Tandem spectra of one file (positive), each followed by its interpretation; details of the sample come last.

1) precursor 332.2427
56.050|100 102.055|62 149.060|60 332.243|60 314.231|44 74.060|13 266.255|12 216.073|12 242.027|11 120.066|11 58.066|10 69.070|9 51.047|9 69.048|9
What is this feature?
C17H34NO5+; most likely C17H33NO5 as [M+H]+. No structure assigned. Class: Carboxylic acids and derivatives. Estimated probability 0.95. RT 256 s.
Peak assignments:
332.243 = precursor
149.060 = C9H9O2+
120.066 = C4H10NO3+
102.055 = C4H8NO2+
74.060 = C3H8NO+
69.070 = C5H9+
58.066 = C3H8N+
56.050 = C3H6N+

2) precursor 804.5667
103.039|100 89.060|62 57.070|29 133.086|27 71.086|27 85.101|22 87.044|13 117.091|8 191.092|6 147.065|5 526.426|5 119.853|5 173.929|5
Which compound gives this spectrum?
C39H82NO15+; most likely C39H78O15 as [M+NH4]+. No structure assigned. Class: Carboxylic acids and derivatives. Estimated probability 0.97. RT 434 s.
Ranked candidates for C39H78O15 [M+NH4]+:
CCCCCCCCCCCCCOCCOCCOCCOCCOCCOCCOCCOCCOCCOCCOCCOCCOCC(=O)O (0.44)
CCCCCCCCCCCCCOC(=O)COCCOCCOCCOCCOCCOCCOCCOCCOCCOCCOCCOCCO (in silico) (0.03)
CCCCCCCCCCCCOCCOCCOCCOCCOCCOCCOCCOCCOCCOCCOCCOCCOCC(=O)OC (0.03)
other (0.50)
Peak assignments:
191.092 = C8H15O5+
147.065 = C6H11O4+
133.086 = C6H13O3+
117.091 = C6H13O2+
103.039 = C4H7O3+
89.060 = C4H9O2+
87.044 = C4H7O2+
85.101 = C6H13+
71.086 = C5H11+
57.070 = C4H9+

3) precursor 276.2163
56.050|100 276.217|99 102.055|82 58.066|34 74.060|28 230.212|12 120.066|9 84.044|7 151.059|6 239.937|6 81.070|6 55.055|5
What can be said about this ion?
C14H30NO4+; most likely C14H29NO4 as [M+H]+. No structure assigned. Class: Carboxylic acids and derivatives. Estimated probability 0.91. RT 204 s.
Peak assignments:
276.217 = precursor
230.212 = C13H28NO2+ loss of CH2O2
120.066 = C4H10NO3+
102.055 = C4H8NO2+
84.044 = C4H6NO+
81.070 = C6H9+
74.060 = C3H8NO+
58.066 = C3H8N+
56.050 = C3H6N+
55.055 = C4H7+

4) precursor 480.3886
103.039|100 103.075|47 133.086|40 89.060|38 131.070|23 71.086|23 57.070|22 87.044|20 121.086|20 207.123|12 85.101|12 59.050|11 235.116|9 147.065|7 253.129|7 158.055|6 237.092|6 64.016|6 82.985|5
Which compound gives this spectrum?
C25H54NO7+; most likely C25H50O7 as [M+NH4]+. No structure assigned. Estimated probability 0.98. RT 481 s.
Ranked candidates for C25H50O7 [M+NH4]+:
CCCCCCCCCCCCCCCOC(=O)COCCOCCOCCOCCO (in silico) (0.08)
CCCCCCCCCCCCCCCOCCOCCOCCOCCOCC(=O)O (0.07)
other (0.85)
Peak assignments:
207.123 = C9H19O5+
147.065 = C6H11O4+
131.070 = C6H11O3+
121.086 = C5H13O3+
103.075 = C5H11O2+
103.039 = C4H7O3+
87.044 = C4H7O2+
85.101 = C6H13+
71.086 = C5H11+
59.050 = C3H7O+
57.070 = C4H9+

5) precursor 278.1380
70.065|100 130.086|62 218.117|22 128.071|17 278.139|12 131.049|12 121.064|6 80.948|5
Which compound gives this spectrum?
C15H20NO4+; most likely C15H19NO4 as [M+H]+. No structure assigned. Class: Carboxylic acids and derivatives. Estimated probability 0.99. RT 223 s.
Ranked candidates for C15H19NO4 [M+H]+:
COC(=O)C1CCCN1C(=O)C(O)Cc1ccccc1 (in silico) (0.21)
other (0.79)
Peak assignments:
278.139 = precursor
218.117 = C13H16NO2+ loss of C2H4O2
131.049 = C9H7O+
130.086 = C6H12NO2+
128.071 = C6H10NO2+
121.064 = C8H9O+
70.065 = C4H8N+

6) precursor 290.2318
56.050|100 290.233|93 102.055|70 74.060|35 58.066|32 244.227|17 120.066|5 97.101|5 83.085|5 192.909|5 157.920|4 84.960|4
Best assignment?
C15H32NO4+; most likely C15H31NO4 as [M+H]+. No structure assigned. Estimated probability 0.90. RT 224 s.
Peak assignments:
290.233 = precursor
244.227 = C14H30NO2+ loss of CH2O2
120.066 = C4H10NO3+
102.055 = C4H8NO2+
97.101 = C7H13+
83.085 = C6H11+
74.060 = C3H8NO+
58.066 = C3H8N+
56.050 = C3H6N+

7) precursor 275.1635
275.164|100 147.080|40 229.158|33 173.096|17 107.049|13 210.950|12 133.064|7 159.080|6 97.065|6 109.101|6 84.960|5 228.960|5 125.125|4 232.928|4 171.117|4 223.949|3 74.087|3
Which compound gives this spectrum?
Ion formula C17H23O3+; adduct and structure open. Class: Prenol lipids. Estimated probability 1.00. RT 277 s.
Peak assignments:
275.164 = precursor
229.158 = C16H21O+ loss of CH2O2
173.096 = C12H13O+
171.117 = C13H15+
159.080 = C11H11O+
147.080 = C10H11O+
133.064 = C9H9O+
109.101 = C8H13+
107.049 = C7H7O+
97.065 = C6H9O+

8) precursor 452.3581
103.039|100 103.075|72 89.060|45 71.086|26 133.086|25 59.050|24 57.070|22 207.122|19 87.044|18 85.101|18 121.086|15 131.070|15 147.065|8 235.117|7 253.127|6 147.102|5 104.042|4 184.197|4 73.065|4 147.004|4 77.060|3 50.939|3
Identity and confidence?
C23H50NO7+; most likely C23H46O7 as [M+NH4]+. No structure assigned. Class: Carboxylic acids and derivatives. Estimated probability 0.99. RT 440 s.
Ranked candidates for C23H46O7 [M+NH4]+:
CCCCCCCCCCCCCOCCOCCOCCOCCOCC(=O)O (0.30)
CCCCCCCCCCCCCOC(=O)COCCOCCOCCOCCO (0.18)
other (0.52)
Peak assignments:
235.117 = C10H19O6+
207.122 = C9H19O5+
147.102 = C7H15O3+
147.065 = C6H11O4+
133.086 = C6H13O3+
131.070 = C6H11O3+
121.086 = C5H13O3+
103.075 = C5H11O2+
103.039 = C4H7O3+
89.060 = C4H9O2+
87.044 = C4H7O2+
85.101 = C6H13+
71.086 = C5H11+
59.050 = C3H7O+
57.070 = C4H9+

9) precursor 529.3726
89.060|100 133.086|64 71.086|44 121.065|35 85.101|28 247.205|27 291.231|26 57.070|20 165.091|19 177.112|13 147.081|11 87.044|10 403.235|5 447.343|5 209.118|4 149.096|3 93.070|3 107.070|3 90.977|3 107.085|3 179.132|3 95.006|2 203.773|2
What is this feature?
C29H53O8+; most likely C29H52O8 as [M+H]+. No structure assigned. Class: Phenol ethers. Estimated probability 0.98. RT 404 s.
Ranked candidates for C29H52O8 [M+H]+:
CCCCCCCCCc1ccc(OCCOCCOCCOCCOCCOCCOCCO)cc1 (0.43)
CCCCCCC(C)(C)c1ccc(OCCOCCOCCOCCOCCOCCOCCO)cc1 (0.05)
CCCCCCCCCc1ccccc1OCCOCCOCCOCCOCCOCCOCCO (0.03)
other (0.49)
Peak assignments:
247.205 = C17H27O+
165.091 = C10H13O2+
147.081 = C10H11O+
121.065 = C8H9O+
87.044 = C4H7O2+
85.101 = C6H13+
71.086 = C5H11+
57.070 = C4H9+

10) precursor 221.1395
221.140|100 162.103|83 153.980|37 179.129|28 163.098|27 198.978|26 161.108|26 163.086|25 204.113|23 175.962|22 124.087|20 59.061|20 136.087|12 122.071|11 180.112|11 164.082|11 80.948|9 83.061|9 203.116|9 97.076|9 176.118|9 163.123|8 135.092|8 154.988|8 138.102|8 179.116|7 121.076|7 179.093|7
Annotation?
Ion formula C11H17N4O+; adduct and structure open. Another ion of the same compound would help confirm this. Estimated probability 0.97. RT 707 s.
Peak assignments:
221.140 = precursor
204.113 = C11H14N3O+ loss of NH3
180.112 = C9H14N3O+ loss of C2H3N
179.129 = C9H15N4+ loss of C2H2O
179.093 = C8H11N4O+ loss of C3H6
176.118 = C10H14N3+ loss of CH3NO
164.082 = C8H10N3O+ loss of C3H7N
163.123 = C10H15N2+ loss of CH2N2O
163.098 = C8H11N4+ loss of C3H6O
163.086 = C9H11N2O+ loss of C2H6N2
162.103 = C9H12N3+ loss of C2H5NO
161.108 = C10H13N2+ loss of CH4N2O
138.102 = C7H12N3+ loss of C4H5NO
136.087 = C7H10N3+ loss of C4H7NO
135.092 = C8H11N2+ loss of C3H6N2O
124.087 = C6H10N3+ loss of C5H7NO
122.071 = C6H8N3+ loss of C5H9NO
121.076 = C7H9N2+
97.076 = C5H9N2+
83.061 = C4H7N2+
59.061 = C2H7N2+

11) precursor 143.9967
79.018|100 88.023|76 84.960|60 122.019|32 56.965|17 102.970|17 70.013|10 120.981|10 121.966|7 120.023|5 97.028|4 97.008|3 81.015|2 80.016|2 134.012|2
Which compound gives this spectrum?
Unknown. RT 252 s.

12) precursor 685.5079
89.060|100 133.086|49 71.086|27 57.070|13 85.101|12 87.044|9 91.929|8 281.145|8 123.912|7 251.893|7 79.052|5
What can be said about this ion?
Ion formula C35H73O12+; adduct and structure open. Class: Organooxygen compounds. Estimated probability 0.99. RT 435 s.
Peak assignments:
133.086 = C6H13O3+
89.060 = C4H9O2+
87.044 = C4H7O2+
85.101 = C6H13+
71.086 = C5H11+
57.070 = C4H9+

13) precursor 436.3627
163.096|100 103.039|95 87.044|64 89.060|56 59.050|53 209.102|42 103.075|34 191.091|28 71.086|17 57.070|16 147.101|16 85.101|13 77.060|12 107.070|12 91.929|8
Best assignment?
C23H50NO6+; most likely C23H46O6 as [M+NH4]+. No structure assigned. Estimated probability 0.93. RT 481 s.
Ranked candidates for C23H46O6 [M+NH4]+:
2-[2-[2-(2-pentadecoxyethoxy)ethoxy]ethoxy]acetic acid, CCCCCCCCCCCCCCCOCCOCCOCCOCC(=O)O (0.44)
other (0.56)
Peak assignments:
209.102 = C8H17O6+
191.091 = C8H15O5+
163.096 = C7H15O4+
147.101 = C7H15O3+
107.070 = C4H11O3+
103.075 = C5H11O2+
103.039 = C4H7O3+
87.044 = C4H7O2+
85.101 = C6H13+
77.060 = C3H9O2+
71.086 = C5H11+
59.050 = C3H7O+
57.070 = C4H9+

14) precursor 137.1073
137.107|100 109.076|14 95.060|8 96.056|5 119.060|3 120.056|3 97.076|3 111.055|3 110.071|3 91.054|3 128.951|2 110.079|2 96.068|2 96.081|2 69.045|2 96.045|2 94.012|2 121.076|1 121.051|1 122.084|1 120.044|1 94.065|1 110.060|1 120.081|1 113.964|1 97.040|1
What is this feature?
Ion formula C8H13N2+; adduct and structure open. Estimated probability 0.98. RT 709 s.
Ranked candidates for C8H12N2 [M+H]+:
2-ethyl-3,5-dimethylpyrazine, CCc1ncc(C)nc1C (0.14)
2,3,5,6-Tetramethylpyrazine, Cc1nc(C)c(C)nc1C (0.06)
3-Ethyl-2,5-dimethylpyrazine, CCc1nc(C)cnc1C (0.06)
2-Isopropyl-5-methylpyrazine, Cc1cnc(C(C)C)cn1 (0.04)
5-Ethyl-2,3-dimethylpyrazine, CCc1cnc(C)c(C)n1 (0.03)
other (0.67)
Peak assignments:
137.107 = precursor
121.076 = C7H9N2+ loss of CH4
120.081 = C8H10N+ loss of NH3
109.076 = C6H9N2+ loss of C2H4
97.076 = C5H9N2+ loss of C3H4
96.081 = C6H10N+ loss of C2H3N
95.060 = C5H7N2+ loss of C3H6
94.065 = C6H8N+ loss of C2H5N
91.054 = C7H7+ loss of CH6N2
69.045 = C3H5N2+ loss of C5H8

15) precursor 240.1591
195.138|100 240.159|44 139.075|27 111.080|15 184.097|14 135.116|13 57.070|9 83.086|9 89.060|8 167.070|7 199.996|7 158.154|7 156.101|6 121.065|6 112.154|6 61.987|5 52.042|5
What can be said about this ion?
C13H22NO3+; most likely C13H21NO3 as [M+H]+. No structure assigned. Estimated probability 0.90. RT 230 s.
Ranked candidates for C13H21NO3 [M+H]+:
CCC1C(=O)NC(=O)CC12CCOC(C)(C)C2 (0.16)
CC1CC2(CCO1)CC(=O)NC(=O)C2C(C)C (0.07)
other (0.77)
Peak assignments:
240.159 = precursor
195.138 = C12H19O2+ loss of CH3NO
184.097 = C9H14NO3+ loss of C4H8
167.070 = C9H11O3+ loss of C4H11N
158.154 = C9H20NO+ loss of C4H2O2
139.075 = C8H11O2+
135.116 = C10H15+
121.065 = C8H9O+
111.080 = C7H11O+
83.086 = C6H11+
57.070 = C4H9+

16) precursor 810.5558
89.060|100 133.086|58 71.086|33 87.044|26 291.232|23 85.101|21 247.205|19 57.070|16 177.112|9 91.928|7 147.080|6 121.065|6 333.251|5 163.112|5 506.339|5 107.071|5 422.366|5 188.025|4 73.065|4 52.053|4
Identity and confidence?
C41H80NO14+; most likely C41H76O14 as [M+NH4]+. No structure assigned. Class: Phenol ethers. Estimated probability 0.93. RT 398 s.
Ranked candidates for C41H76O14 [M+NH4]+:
CCCCCCCCCc1ccc(OCCOCCOCCOCCOCCOCCOCCOCCOCCOCCOCCOCCOCCO)cc1 (0.46)
CCCCCCC(C)(C)c1ccc(OCCOCCOCCOCCOCCOCCOCCOCCOCCOCCOCCOCCOCCO)cc1 (0.07)
CCC(C)CCC(CC)c1ccc(OCCOCCOCCOCCOCCOCCOCCOCCOCCOCCOCCOCCOCCO)cc1 (0.05)
CCCCCC(C)(CC)c1ccc(OCCOCCOCCOCCOCCOCCOCCOCCOCCOCCOCCOCCOCCO)cc1 (0.04)
other (0.38)
Peak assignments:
291.232 = C19H31O2+
247.205 = C17H27O+
177.112 = C8H17O4+
163.112 = C11H15O+
147.080 = C10H11O+
133.086 = C6H13O3+
121.065 = C8H9O+
107.071 = C4H11O3+
89.060 = C4H9O2+
87.044 = C4H7O2+
85.101 = C6H13+
73.065 = C4H9O+
71.086 = C5H11+
57.070 = C4H9+

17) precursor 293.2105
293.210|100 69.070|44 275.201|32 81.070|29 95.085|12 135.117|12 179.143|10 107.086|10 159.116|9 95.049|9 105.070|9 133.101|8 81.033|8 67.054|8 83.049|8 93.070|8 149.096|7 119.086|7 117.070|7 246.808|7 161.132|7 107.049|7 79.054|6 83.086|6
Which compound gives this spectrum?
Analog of FA 18:3;O; mass difference -2.0157, -H2. Likely C18H28O3, observed as [M+H]+. Treat the relationship as a lead only. RT 306 s.
Peak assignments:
293.210 = precursor
275.201 = C18H27O2+ loss of H2O
179.143 = C12H19O+
161.132 = C12H17+
159.116 = C12H15+
149.096 = C10H13O+
135.117 = C10H15+
133.101 = C10H13+
119.086 = C9H11+
117.070 = C9H9+
107.086 = C8H11+
107.049 = C7H7O+
105.070 = C8H9+
95.085 = C7H11+
95.049 = C6H7O+
93.070 = C7H9+
83.086 = C6H11+
83.049 = C5H7O+
81.070 = C6H9+
81.033 = C5H5O+
79.054 = C6H7+
69.070 = C5H9+
67.054 = C5H7+

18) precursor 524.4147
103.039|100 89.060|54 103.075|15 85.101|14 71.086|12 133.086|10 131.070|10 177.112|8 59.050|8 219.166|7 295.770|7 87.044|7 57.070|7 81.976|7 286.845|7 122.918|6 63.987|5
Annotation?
C27H58NO8+; most likely C27H54O8 as [M+NH4]+. No structure assigned. Class: Carboxylic acids and derivatives. Estimated probability 0.97. RT 478 s.
Ranked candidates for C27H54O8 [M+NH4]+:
CCCCCCCCCCCCCCCOCCOCCOCCOCCOCCOCC(=O)O (0.24)
other (0.76)
Peak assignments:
131.070 = C6H11O3+
103.075 = C5H11O2+
103.039 = C4H7O3+
87.044 = C4H7O2+
85.101 = C6H13+
71.086 = C5H11+
59.050 = C3H7O+
57.070 = C4H9+

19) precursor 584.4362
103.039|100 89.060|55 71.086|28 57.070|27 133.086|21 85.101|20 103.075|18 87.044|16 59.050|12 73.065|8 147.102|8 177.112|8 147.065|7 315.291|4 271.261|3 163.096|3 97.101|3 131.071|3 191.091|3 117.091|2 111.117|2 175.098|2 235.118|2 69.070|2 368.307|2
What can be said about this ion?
C29H62NO10+; most likely C29H58O10 as [M+NH4]+. No structure assigned. Class: Carboxylic acids and derivatives. Estimated probability 0.99. RT 437 s.
Ranked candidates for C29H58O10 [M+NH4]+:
CCCCCCCCCCCCCOCCOCCOCCOCCOCCOCCOCCOCC(=O)O (0.50)
other (0.50)
Peak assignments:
177.112 = C8H17O4+
147.102 = C7H15O3+
147.065 = C6H11O4+
133.086 = C6H13O3+
103.075 = C5H11O2+
103.039 = C4H7O3+
89.060 = C4H9O2+
87.044 = C4H7O2+
85.101 = C6H13+
73.065 = C4H9O+
71.086 = C5H11+
59.050 = C3H7O+
57.070 = C4H9+

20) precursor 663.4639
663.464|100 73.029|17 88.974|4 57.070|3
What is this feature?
C33H68NaO11+; most likely C33H68O11 as [M+Na]+. No structure assigned. Class: Organooxygen compounds. Another ion of the same compound would help confirm this. Estimated probability 0.90. RT 435 s.
Peak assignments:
663.464 = precursor
73.029 = C3H5O2+
57.070 = C4H9+

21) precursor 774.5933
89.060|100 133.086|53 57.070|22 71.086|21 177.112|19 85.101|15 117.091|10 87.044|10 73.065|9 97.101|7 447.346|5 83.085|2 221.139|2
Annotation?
C39H84NO13+; most likely C39H80O13 as [M+NH4]+. No structure assigned. Class: Organooxygen compounds. Estimated probability 0.96. RT 474 s.
Ranked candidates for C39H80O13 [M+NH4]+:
CCCCCCCCCCCCCCCOCCOCCOCCOCCOCCOCCOCCOCCOCCOCCOCCOCCO (0.49)
other (0.51)
Peak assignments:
177.112 = C8H17O4+
133.086 = C6H13O3+
117.091 = C6H13O2+
97.101 = C7H13+
89.060 = C4H9O2+
87.044 = C4H7O2+
85.101 = C6H13+
73.065 = C4H9O+
71.086 = C5H11+
57.070 = C4H9+

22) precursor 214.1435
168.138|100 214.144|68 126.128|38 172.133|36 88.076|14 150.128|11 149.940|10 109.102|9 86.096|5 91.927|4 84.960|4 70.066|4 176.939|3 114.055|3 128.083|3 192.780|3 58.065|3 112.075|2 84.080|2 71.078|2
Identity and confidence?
C11H20NO3+; most likely C11H19NO3 as [M+H]+. No structure assigned. Class: Carboxylic acids and derivatives. Estimated probability 0.95. RT 233 s.
Ranked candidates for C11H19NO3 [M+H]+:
4-methyl-2-[[(Z)-4-oxopent-2-en-2-yl]amino]pentanoic acid, CC(=O)C=C(C)NC(CC(C)C)C(=O)O (0.30)
CCC(C)C(NC(C)=CC(C)=O)C(=O)O (in silico) (0.03)
other (0.67)
Peak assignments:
214.144 = precursor
172.133 = C9H18NO2+ loss of C2H2O
168.138 = C10H18NO+ loss of CH2O2
150.128 = C10H16N+ loss of CH2O2 + H2O
126.128 = C8H16N+ loss of C3H4O3
109.102 = C8H13+
88.076 = C4H10NO+
86.096 = C5H12N+

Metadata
Sample origin: Homo sapiens
MS platform: Q Exactive
Study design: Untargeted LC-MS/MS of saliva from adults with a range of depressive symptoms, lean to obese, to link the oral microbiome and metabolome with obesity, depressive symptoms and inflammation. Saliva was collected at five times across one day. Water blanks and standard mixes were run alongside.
Sample metadata: material: saliva; extract: 80% methanol; time: 10:00 h
Dataset: SEED - Saliva Dataset
Tags: saliva, human, SEED
